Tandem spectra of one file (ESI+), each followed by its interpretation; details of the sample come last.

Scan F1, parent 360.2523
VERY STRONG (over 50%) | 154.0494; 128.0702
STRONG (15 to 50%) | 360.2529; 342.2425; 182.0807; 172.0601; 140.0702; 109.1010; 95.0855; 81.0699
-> Likely formula C22H33NO3 ([M+H]+, ion C22H34NO3+). Confidence 0.93. Retention 14.5 min.

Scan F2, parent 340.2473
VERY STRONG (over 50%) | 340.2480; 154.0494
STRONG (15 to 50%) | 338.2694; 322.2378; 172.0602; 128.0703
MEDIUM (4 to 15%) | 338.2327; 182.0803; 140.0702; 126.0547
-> Likely formula C19H33NO4 ([M+H]+, ion C19H34NO4+). Confidence 0.96. Retention 14.6 min.

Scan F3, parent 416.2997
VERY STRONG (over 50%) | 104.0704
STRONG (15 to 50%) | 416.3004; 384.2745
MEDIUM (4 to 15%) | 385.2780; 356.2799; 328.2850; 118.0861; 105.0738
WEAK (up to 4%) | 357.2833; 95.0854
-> Best ion formula, uncertain: C22H42NO6+. Confidence 0.69. Retention 14.5 min.

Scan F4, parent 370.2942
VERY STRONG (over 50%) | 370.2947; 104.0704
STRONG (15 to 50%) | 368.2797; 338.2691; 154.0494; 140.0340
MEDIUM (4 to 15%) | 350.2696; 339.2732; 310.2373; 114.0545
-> The ion is C21H40NO4+. Confidence 0.99. Retention 14.5 min.

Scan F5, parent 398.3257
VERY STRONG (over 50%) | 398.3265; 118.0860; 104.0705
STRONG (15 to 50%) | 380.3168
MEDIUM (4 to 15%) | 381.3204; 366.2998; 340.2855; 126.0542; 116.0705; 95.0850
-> The ion is C23H44NO4+. Likely class: Carboxylic acids and derivatives. Confidence 1.00. Retention 14.5 min.

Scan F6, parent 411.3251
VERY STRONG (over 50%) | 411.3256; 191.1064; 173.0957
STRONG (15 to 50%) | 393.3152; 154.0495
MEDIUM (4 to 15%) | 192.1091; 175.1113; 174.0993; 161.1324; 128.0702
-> The ion is C28H43O2+. Likely class: Steroids and steroid derivatives. Confidence 1.00. Retention 14.5 min.

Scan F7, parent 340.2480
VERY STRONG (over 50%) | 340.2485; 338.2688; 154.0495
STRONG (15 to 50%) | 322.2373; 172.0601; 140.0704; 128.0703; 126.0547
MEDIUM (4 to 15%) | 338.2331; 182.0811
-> Likely formula C19H33NO4 ([M+H]+, ion C19H34NO4+). Confidence 0.96. Retention 14.6 min.

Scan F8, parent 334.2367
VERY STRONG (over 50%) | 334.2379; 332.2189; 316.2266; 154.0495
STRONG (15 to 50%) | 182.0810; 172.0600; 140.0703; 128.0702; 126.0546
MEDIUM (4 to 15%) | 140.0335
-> The ion is C20H32NO3+. Confidence 1.00. Retention 14.5 min.

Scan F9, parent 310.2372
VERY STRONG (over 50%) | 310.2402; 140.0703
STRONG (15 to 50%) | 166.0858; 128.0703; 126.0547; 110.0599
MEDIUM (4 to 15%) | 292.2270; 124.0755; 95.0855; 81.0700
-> C18H31NO3, [M+H]+, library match (level 2). SMILES CCCCCCCCCCCC(=O)c1c(O)c(C)n(C)c1O The spectrum does not place double bonds or branches. Retention 14.6 min.

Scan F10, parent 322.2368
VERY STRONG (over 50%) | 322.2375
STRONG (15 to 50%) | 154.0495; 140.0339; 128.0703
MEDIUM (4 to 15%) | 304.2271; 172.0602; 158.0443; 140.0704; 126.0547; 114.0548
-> The ion is C19H32NO3+. Confidence 0.99. May be an in-source fragment of F7. Retention 14.6 min.

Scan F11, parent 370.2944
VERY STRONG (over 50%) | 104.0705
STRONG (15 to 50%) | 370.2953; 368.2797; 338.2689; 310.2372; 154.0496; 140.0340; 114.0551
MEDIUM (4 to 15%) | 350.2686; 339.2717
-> The ion is C21H40NO4+. Confidence 0.99. Retention 14.5 min.

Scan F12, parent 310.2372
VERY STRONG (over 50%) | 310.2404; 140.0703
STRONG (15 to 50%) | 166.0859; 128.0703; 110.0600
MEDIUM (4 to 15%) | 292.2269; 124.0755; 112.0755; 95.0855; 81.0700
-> C18H31NO3, [M+H]+, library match (level 2). SMILES CCCCCCCCCCCC(=O)c1c(O)c(C)n(C)c1O Branching and double-bond position are not determined by this spectrum. Possibly an in-source product of F11. Retention 14.6 min.

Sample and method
Organism or sample type: Melophlus (sponge)
Method: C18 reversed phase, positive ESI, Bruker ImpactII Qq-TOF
Extract: dichloromethane-methanol (1:1)
Setting: Guam
Material: frozen sponge tissue
Dataset: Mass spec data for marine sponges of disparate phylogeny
